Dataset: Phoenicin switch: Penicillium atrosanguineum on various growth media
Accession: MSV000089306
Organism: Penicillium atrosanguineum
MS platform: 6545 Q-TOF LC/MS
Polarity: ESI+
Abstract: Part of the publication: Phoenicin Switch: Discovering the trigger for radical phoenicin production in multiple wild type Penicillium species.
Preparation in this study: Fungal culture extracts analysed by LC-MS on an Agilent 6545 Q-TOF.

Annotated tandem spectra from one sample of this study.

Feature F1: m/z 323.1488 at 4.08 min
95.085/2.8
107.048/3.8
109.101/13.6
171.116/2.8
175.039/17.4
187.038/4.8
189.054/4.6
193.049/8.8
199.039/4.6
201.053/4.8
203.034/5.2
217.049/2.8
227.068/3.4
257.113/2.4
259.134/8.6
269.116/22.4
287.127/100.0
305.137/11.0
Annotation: Likely formula C17H22O6 ([M+H]+, ion C17H23O6+). (p = 0.91).
Fragment ions: 109.101 C8H13+ | 175.039 C10H7O3+ | 189.054 C11H9O3+ | 193.049 C10H9O4+ | 259.134 C16H19O3+ (loss of CH2O2 + H2O) | 269.116 C17H17O3+ (loss of 3 H2O) | 287.127 C17H19O4+ (loss of 2 H2O) | 305.137 C17H21O5+ (loss of H2O)

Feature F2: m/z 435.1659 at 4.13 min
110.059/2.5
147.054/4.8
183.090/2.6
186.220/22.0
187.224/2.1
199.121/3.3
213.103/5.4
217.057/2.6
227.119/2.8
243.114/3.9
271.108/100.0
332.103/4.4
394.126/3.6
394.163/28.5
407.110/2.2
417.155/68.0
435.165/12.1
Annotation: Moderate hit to Tryptoquivaline Q, C(CC1(O)c2ccccc2N2C(=O)C(C)(C)NC21)(C(=O)O)n1cnc2ccccc2c1=O; C23H22N4O5 as [M+H]+. The formula is firmer than the structure. (Diazanaphthalenes).
Fragment ions: 147.054 C8H7N2O+ | 213.103 C13H13N2O+ | 217.057 C6H9N4O5+ | 227.119 C14H15N2O+ | 271.108 C15H15N2O3+ | 332.103 C19H14N3O3+ | 417.155 C23H21N4O4+ (loss of H2O) | 435.165 C23H23N4O5+ precursor

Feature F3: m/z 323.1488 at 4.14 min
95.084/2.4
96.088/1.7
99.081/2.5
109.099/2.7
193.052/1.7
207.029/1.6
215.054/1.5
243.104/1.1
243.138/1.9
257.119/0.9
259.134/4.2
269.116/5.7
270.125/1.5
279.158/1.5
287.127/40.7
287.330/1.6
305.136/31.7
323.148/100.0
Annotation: Likely formula C17H22O6 ([M+H]+, ion C17H23O6+). (p = 0.86).
Fragment ions: 95.084 C7H11+ | 99.081 C6H11O+ | 243.138 C16H19O2+ (loss of CH4O4) | 259.134 C16H19O3+ (loss of CH2O2 + H2O) | 269.116 C17H17O3+ (loss of 3 H2O) | 287.127 C17H19O4+ (loss of 2 H2O) | 305.136 C17H21O5+ (loss of H2O) | 323.148 C17H23O6+ precursor

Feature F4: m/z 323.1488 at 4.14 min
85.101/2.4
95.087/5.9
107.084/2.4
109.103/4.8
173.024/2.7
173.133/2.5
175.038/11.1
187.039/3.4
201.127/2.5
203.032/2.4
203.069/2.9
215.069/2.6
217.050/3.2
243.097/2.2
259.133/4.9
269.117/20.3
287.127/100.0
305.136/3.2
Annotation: Likely formula C17H22O6 ([M+H]+, ion C17H23O6+). (p = 0.91).
Fragment ions: 175.038 C10H7O3+ | 259.133 C16H19O3+ (loss of CH2O2 + H2O) | 269.117 C17H17O3+ (loss of 3 H2O) | 287.127 C17H19O4+ (loss of 2 H2O)

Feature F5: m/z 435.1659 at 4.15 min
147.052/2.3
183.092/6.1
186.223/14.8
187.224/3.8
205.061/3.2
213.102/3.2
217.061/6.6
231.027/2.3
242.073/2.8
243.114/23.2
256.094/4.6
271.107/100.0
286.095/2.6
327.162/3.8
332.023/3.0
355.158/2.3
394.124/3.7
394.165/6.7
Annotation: Level 3: C23H22N4O5 | [M+H]+ | Tryptoquivaline Q or isomer | CC1(C)NC2N(C1=O)c1ccccc1C2(O)CC(C(=O)O)n1cnc2ccccc2c1=O. Class: Organoheterocyclic compounds > Diazanaphthalenes.
Fragment ions: 205.061 C10H9N2O3+ | 213.102 C13H13N2O+ | 217.061 C11H9N2O3+ | 243.114 C14H15N2O2+ | 271.107 C15H15N2O3+ | 286.095 C18H12N3O+ | 327.162 C21H19N4+

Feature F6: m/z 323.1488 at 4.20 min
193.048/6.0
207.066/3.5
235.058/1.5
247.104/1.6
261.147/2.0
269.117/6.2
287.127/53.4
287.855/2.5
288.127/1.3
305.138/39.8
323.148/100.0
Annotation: Likely formula C17H22O6 ([M+H]+, ion C17H23O6+). (p = 0.87).
Fragment ions: 193.048 C10H9O4+ | 207.066 C11H11O4+ | 269.117 C17H17O3+ (loss of 3 H2O) | 287.127 C17H19O4+ (loss of 2 H2O) | 305.138 C17H21O5+ (loss of H2O) | 323.148 C17H23O6+ precursor

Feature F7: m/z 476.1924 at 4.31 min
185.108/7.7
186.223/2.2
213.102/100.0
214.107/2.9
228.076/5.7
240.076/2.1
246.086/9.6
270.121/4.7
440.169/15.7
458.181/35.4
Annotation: Likely formula C25H25N5O5 ([M+H]+, ion C25H26N5O5+). Likely class: Diazanaphthalenes. (p = 0.88).
Fragment ions: 213.102 C13H13N2O+ | 228.076 C12H10N3O2+ | 246.086 C12H12N3O3+ | 270.121 C15H16N3O2+ | 440.169 C25H22N5O3+ (loss of 2 H2O) | 458.181 C25H24N5O4+ (loss of H2O)

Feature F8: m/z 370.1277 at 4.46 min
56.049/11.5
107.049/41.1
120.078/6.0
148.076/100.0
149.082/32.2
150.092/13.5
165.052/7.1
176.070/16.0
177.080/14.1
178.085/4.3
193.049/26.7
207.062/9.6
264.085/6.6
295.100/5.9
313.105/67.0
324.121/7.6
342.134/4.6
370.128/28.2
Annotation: The ion is C20H20NO6+. (p = 0.97).
Fragment ions: 56.049 C3H6N+ | 107.049 C7H7O+ | 148.076 C9H10NO+ | 149.082 C9H11NO+• | 150.092 C9H12NO+ | 176.070 C10H10NO2+ | 193.049 C10H9O4+ | 264.085 C13H14NO5+ | 313.105 C18H17O5+ (loss of C2H3NO) | 324.121 C19H18NO4+ (loss of CH2O2) | 342.134 C19H20NO5+ (loss of CO) | 370.128 C20H20NO6+ precursor

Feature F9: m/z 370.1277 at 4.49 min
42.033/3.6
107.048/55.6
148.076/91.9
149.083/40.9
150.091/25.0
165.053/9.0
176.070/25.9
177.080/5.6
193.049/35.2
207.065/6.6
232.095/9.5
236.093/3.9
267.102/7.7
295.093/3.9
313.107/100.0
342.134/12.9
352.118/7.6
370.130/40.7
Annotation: The ion is C20H20NO6+. (p = 0.97).
Fragment ions: 107.048 C7H7O+ | 148.076 C9H10NO+ | 149.083 C9H11NO+• | 150.091 C9H12NO+ | 165.053 C9H9O3+ | 176.070 C10H10NO2+ | 193.049 C10H9O4+ | 207.065 C11H11O4+ | 232.095 C13H14NO3+ | 267.102 C17H15O3+ | 313.107 C18H17O5+ (loss of C2H3NO) | 342.134 C19H20NO5+ (loss of CO) | 352.118 C20H18NO5+ (loss of H2O) | 370.130 C20H20NO6+ precursor

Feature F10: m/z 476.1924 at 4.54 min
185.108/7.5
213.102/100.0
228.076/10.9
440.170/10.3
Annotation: Likely formula C25H25N5O5 ([M+H]+, ion C25H26N5O5+). Likely class: Diazanaphthalenes. (p = 0.97).
Chance of each structure for C25H25N5O5 [M+H]+: CC1(C)NC2N(C1=O)c1ccccc1C2(O)CC1C(=O)NC(C)(O)c2nc3ccccc3c(=O)n21 (in silico), p=0.20 | other, p=0.80
Fragment ions: 185.108 C12H13N2+ | 213.102 C13H13N2O+ | 228.076 C12H10N3O2+ | 440.170 C25H22N5O3+ (loss of 2 H2O)

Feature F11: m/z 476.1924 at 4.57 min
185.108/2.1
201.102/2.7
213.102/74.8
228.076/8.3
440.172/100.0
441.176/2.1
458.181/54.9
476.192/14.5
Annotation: Likely formula C25H25N5O5 ([M+H]+, ion C25H26N5O5+). (p = 0.96).
Chance of each structure for C25H25N5O5 [M+H]+: CC1(C)NC2N(C1=O)c1ccccc1C2(O)CC1C(=O)NC(C)(O)c2nc3ccccc3c(=O)n21 (in silico), p=0.19 | other, p=0.81
Fragment ions: 213.102 C13H13N2O+ | 228.076 C12H10N3O2+ | 440.172 C25H22N5O3+ (loss of 2 H2O) | 458.181 C25H24N5O4+ (loss of H2O) | 476.192 C25H26N5O5+ precursor

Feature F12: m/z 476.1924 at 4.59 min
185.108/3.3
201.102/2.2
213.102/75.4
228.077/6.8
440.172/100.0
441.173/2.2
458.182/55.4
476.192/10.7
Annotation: Likely formula C25H25N5O5 ([M+H]+, ion C25H26N5O5+). Likely class: Diazanaphthalenes. (p = 0.96).
Chance of each structure for C25H25N5O5 [M+H]+: CC1(C)NC2N(C1=O)c1ccccc1C2(O)CC1C(=O)NC(C)(O)c2nc3ccccc3c(=O)n21 (in silico), p=0.19 | other, p=0.81
Fragment ions: 213.102 C13H13N2O+ | 228.077 C12H10N3O2+ | 440.172 C25H22N5O3+ (loss of 2 H2O) | 458.182 C25H24N5O4+ (loss of H2O) | 476.192 C25H26N5O5+ precursor

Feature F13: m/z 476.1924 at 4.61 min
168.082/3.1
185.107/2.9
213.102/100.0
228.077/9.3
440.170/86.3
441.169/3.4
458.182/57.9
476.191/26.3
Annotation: Likely formula C25H25N5O5 ([M+H]+, ion C25H26N5O5+). (p = 0.96).
Chance of each structure for C25H25N5O5 [M+H]+: CC1(C)NC2N(C1=O)c1ccccc1C2(O)CC1C(=O)NC(C)(O)c2nc3ccccc3c(=O)n21 (in silico), p=0.19 | other, p=0.81
Fragment ions: 213.102 C13H13N2O+ | 228.077 C12H10N3O2+ | 440.170 C25H22N5O3+ (loss of 2 H2O) | 458.182 C25H24N5O4+ (loss of H2O) | 476.191 C25H26N5O5+ precursor

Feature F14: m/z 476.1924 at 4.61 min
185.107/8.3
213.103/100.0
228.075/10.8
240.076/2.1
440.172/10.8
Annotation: Likely formula C25H25N5O5 ([M+H]+, ion C25H26N5O5+). Likely class: Diazanaphthalenes. (p = 0.97).
Chance of each structure for C25H25N5O5 [M+H]+: CC1(C)NC2N(C1=O)c1ccccc1C2(O)CC1C(=O)NC(C)(O)c2nc3ccccc3c(=O)n21 (in silico), p=0.20 | other, p=0.80
Fragment ions: 185.107 C12H13N2+ | 213.103 C13H13N2O+ | 228.075 C12H10N3O2+ | 440.172 C25H22N5O3+ (loss of 2 H2O)

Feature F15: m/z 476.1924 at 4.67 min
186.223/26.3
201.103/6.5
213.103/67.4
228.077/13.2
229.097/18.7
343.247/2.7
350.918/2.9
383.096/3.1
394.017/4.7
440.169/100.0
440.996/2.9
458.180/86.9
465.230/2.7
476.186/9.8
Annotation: Likely formula C25H25N5O5 ([M+H]+, ion C25H26N5O5+). Likely class: Diazanaphthalenes. (p = 0.94).
Chance of each structure for C25H25N5O5 [M+H]+: CC1(C)NC2N(C1=O)c1ccccc1C2(O)CC1C(=O)NC(C)(O)c2nc3ccccc3c(=O)n21 (in silico), p=0.19 | other, p=0.81
Fragment ions: 201.103 C12H13N2O+ | 213.103 C13H13N2O+ | 229.097 C13H13N2O2+ | 440.169 C25H22N5O3+ (loss of 2 H2O) | 458.180 C25H24N5O4+ (loss of H2O) | 476.186 C25H26N5O5+ precursor

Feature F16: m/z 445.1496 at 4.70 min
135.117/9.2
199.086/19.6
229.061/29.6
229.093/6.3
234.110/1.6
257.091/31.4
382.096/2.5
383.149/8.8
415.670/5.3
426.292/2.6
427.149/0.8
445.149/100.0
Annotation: The ion is C24H21N4O5+. Another ion of the same compound would help confirm this. (p = 0.92).
Fragment ions: 199.086 C12H11N2O+ | 229.061 C12H9N2O3+ | 229.093 C8H13N4O4+ | 257.091 C14H13N2O3+ | 383.149 C23H19N4O2+ (loss of CH2O3) | 445.149 C24H21N4O5+ precursor

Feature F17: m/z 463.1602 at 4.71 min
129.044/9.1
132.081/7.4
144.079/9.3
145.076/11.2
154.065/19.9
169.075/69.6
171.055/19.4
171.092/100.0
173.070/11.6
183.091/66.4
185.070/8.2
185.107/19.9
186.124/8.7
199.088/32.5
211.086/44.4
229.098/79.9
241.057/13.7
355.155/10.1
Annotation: Likely formula C24H22N4O6 ([M+H]+, ion C24H23N4O6+). (p = 0.95).
Fragment ions: 129.044 C8H5N2+ | 132.081 C9H10N+ | 145.076 C9H9N2+ | 154.065 C11H8N+ | 169.075 C11H9N2+ | 171.055 C10H7N2O+ | 171.092 C11H11N2+ | 173.070 C10H9N2O+ | 183.091 C12H11N2+ | 185.070 C11H9N2O+ | 185.107 C12H13N2+ | 211.086 C13H11N2O+ | 229.098 C13H13N2O2+

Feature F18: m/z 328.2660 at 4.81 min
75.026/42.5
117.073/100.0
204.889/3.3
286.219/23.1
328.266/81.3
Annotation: C19H38NOS+ fits the precursor and fragments; [M+H]+ of C19H37NOS. Structure not assigned.
Fragment ions: 75.026 C3H7S+ | 117.073 C6H13S+ | 286.219 C16H32NOS+ (loss of C3H6) | 328.266 C19H38NOS+ precursor

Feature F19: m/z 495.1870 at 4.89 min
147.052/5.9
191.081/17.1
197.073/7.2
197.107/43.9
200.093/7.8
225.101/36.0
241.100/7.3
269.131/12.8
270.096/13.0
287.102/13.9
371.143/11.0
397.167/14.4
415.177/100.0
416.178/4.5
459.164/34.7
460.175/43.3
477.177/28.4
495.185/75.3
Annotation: Likely formula C25H26N4O7 ([M+H]+, ion C25H27N4O7+). (p = 0.94).
Fragment ions: 191.081 C10H11N2O2+ | 197.107 C13H13N2+ | 225.101 C14H13N2O+ | 241.100 C19H13+ | 269.131 C21H17+ | 270.096 C12H16NO6+ | 287.102 C15H15N2O4+ | 397.167 C24H21N4O2+ (loss of CH6O5) | 415.177 C24H23N4O3+ (loss of CH4O4) | 459.164 C25H23N4O5+ (loss of 2 H2O) | 460.175 C25H24N4O5+• | 477.177 C25H25N4O6+ (loss of H2O) | 495.185 C25H27N4O7+ precursor

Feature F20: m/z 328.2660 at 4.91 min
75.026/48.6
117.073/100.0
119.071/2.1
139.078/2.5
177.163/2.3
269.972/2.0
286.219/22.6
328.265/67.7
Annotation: Best formula C19H37NOS as [M+H]+; not identified further.
Fragment ions: 75.026 C3H7S+ | 117.073 C6H13S+ | 286.219 C16H32NOS+ (loss of C3H6) | 328.265 C19H38NOS+ precursor

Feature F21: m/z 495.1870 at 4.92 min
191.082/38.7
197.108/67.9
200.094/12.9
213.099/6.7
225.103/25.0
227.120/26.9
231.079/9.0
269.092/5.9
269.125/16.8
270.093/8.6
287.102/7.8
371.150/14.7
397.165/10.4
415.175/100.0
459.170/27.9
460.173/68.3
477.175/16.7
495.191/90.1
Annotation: Formula C23H23FN8O4 ([M+H]+), rings plus double bonds: 16. No structure assigned.
Fragment ions: 200.094 C7H11FN5O+ | 397.165 C21H22FN4O3+ (loss of C2H2N4O) | 459.170 C23H20FN8O2+ (loss of 2 H2O) | 460.173 C23H22N7O4+ (loss of H2FN) | 477.175 C23H22FN8O3+ (loss of H2O) | 495.191 C23H24FN8O4+ precursor

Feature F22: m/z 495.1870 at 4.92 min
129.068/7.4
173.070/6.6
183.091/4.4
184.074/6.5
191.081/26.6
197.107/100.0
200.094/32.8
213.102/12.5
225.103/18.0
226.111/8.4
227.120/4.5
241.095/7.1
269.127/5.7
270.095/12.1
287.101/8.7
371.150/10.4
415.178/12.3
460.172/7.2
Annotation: Likely formula C25H26N4O7 ([M+H]+, ion C25H27N4O7+). Likely class: Carboxylic acids and derivatives. (p = 0.93).
Chance of each structure for C25H26N4O7 [M+H]+: CC(O)c1nc2ccccc2c(=O)n1C(CC1(O)c2ccccc2N2C(=O)C(C)(C)N(O)C21)C(=O)O (in silico), p=0.19 | other, p=0.81
Fragment ions: 173.070 C10H9N2O+ | 183.091 C12H11N2+ | 184.074 C12H10NO+ | 191.081 C10H11N2O2+ | 197.107 C13H13N2+ | 200.094 C12H12N2O+• | 213.102 C13H13N2O+ | 225.103 C14H13N2O+ | 269.127 C16H17N2O2+ | 287.101 C15H15N2O4+ | 415.178 C24H23N4O3+ (loss of CH4O4)

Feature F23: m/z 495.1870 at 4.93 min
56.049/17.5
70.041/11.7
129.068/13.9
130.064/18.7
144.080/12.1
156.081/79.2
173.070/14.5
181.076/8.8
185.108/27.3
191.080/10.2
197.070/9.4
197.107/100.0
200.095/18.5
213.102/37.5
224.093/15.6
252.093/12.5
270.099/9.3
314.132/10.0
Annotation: Likely formula C25H26N4O7 ([M+H]+, ion C25H27N4O7+). (p = 0.85).
Chance of each structure for C25H26N4O7 [M+H]+: CC(O)c1nc2ccccc2c(=O)n1C(CC1(O)c2ccccc2N2C(=O)C(C)(C)N(O)C21)C(=O)O (in silico), p=0.17 | other, p=0.83
Fragment ions: 56.049 C3H6N+ | 129.068 C10H9+ | 130.064 C9H8N+ | 144.080 C10H10N+ | 156.081 C11H10N+ | 173.070 C10H9N2O+ | 181.076 C12H9N2+ | 191.080 C10H11N2O2+ | 197.070 C12H9N2O+ | 197.107 C13H13N2+ | 213.102 C13H13N2O+ | 224.093 C14H12N2O+• | 252.093 C20H12+• | 314.132 C13H20N3O6+

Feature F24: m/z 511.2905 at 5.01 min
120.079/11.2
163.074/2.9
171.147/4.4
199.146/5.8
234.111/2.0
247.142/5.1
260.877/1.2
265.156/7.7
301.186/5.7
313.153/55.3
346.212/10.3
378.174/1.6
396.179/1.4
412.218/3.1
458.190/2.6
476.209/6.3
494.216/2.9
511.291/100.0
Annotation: Likely formula C28H38N4O5 ([M+H]+, ion C28H39N4O5+). (p = 0.95).
Chance of each structure for C28H38N4O5 [M+H]+: CC(C)C(N)C(=O)NC(C(=O)NC(Cc1ccccc1)C(=O)NC(Cc1ccccc1)C(=O)O)C(C)C (in silico), p=0.20 | Bilaid A, CC(C)C(NC(=O)C(N)Cc1ccccc1)C(=O)NC(C(=O)NC(Cc1ccccc1)C(=O)O)C(C)C, p=0.03 | other, p=0.77
Fragment ions: 163.074 C10H11O2+ | 247.142 C14H19N2O2+ | 265.156 C14H21N2O3+ | 301.186 C13H25N4O4+ | 313.153 C18H21N2O3+ | 346.212 C19H28N3O3+ | 511.291 C28H39N4O5+ precursor

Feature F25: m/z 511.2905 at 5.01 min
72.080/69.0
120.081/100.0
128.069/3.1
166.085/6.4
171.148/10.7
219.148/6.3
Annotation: The ion is C28H39N4O5+. Likely class: Polypeptides. (p = 1.00).
Fragment ions: 72.080 C4H10N+ | 120.081 C8H10N+ | 166.085 C9H12NO2+ | 171.148 C9H19N2O+ | 219.148 C13H19N2O+

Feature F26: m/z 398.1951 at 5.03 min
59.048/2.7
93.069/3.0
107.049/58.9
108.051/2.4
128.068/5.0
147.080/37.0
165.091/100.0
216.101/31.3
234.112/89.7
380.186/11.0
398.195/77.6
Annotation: The ion is C23H28NO5+. Possibly formed in the source. (p = 0.93).
Fragment ions: 107.049 C7H7O+ | 147.080 C10H11O+ | 165.091 C10H13O2+ | 216.101 C13H14NO2+ | 234.112 C13H16NO3+ | 380.186 C23H26NO4+ (loss of H2O) | 398.195 C23H28NO5+ precursor

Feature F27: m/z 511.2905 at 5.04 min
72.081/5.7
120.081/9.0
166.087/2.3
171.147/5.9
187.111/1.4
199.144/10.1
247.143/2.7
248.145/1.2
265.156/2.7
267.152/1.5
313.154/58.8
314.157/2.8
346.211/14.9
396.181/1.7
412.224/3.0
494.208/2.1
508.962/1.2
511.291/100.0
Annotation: Likely formula C28H38N4O5 ([M+H]+, ion C28H39N4O5+). Likely class: Polypeptides. (p = 0.98).
Chance of each structure for C28H38N4O5 [M+H]+: CC(C)C(N)C(=O)NC(C(=O)NC(Cc1ccccc1)C(=O)NC(Cc1ccccc1)C(=O)O)C(C)C (in silico), p=0.20 | Bilaid A, CC(C)C(NC(=O)C(N)Cc1ccccc1)C(=O)NC(C(=O)NC(Cc1ccccc1)C(=O)O)C(C)C, p=0.03 | other, p=0.77
Fragment ions: 72.081 C4H10N+ | 120.081 C8H10N+ | 199.144 C10H19N2O2+ | 247.143 C14H19N2O2+ | 265.156 C14H21N2O3+ | 313.154 C18H21N2O3+ | 346.211 C19H28N3O3+ | 511.291 C28H39N4O5+ precursor

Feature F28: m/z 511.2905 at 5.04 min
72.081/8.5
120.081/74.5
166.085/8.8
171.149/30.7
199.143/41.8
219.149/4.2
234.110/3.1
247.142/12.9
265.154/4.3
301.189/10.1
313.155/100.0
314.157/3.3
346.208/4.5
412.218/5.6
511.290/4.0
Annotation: Likely formula C28H38N4O5 ([M+H]+, ion C28H39N4O5+). (p = 1.00).
Chance of each structure for C28H38N4O5 [M+H]+: CC(C)C(N)C(=O)NC(C(=O)NC(Cc1ccccc1)C(=O)NC(Cc1ccccc1)C(=O)O)C(C)C (in silico), p=0.20 | Bilaid A, CC(C)C(NC(=O)C(N)Cc1ccccc1)C(=O)NC(C(=O)NC(Cc1ccccc1)C(=O)O)C(C)C, p=0.03 | other, p=0.77
Fragment ions: 72.081 C4H10N+ | 120.081 C8H10N+ | 166.085 C9H12NO2+ | 171.149 C9H19N2O+ | 199.143 C10H19N2O2+ | 219.149 C13H19N2O+ | 247.142 C14H19N2O2+ | 265.154 C14H21N2O3+ | 301.189 C18H25N2O2+ | 313.155 C18H21N2O3+ | 511.290 C28H39N4O5+ precursor

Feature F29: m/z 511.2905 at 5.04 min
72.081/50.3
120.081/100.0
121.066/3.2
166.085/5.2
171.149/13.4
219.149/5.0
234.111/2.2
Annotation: The ion is C28H39N4O5+. (p = 1.00).
Fragment ions: 72.081 C4H10N+ | 120.081 C8H10N+ | 166.085 C9H12NO2+ | 171.149 C9H19N2O+ | 219.149 C13H19N2O+
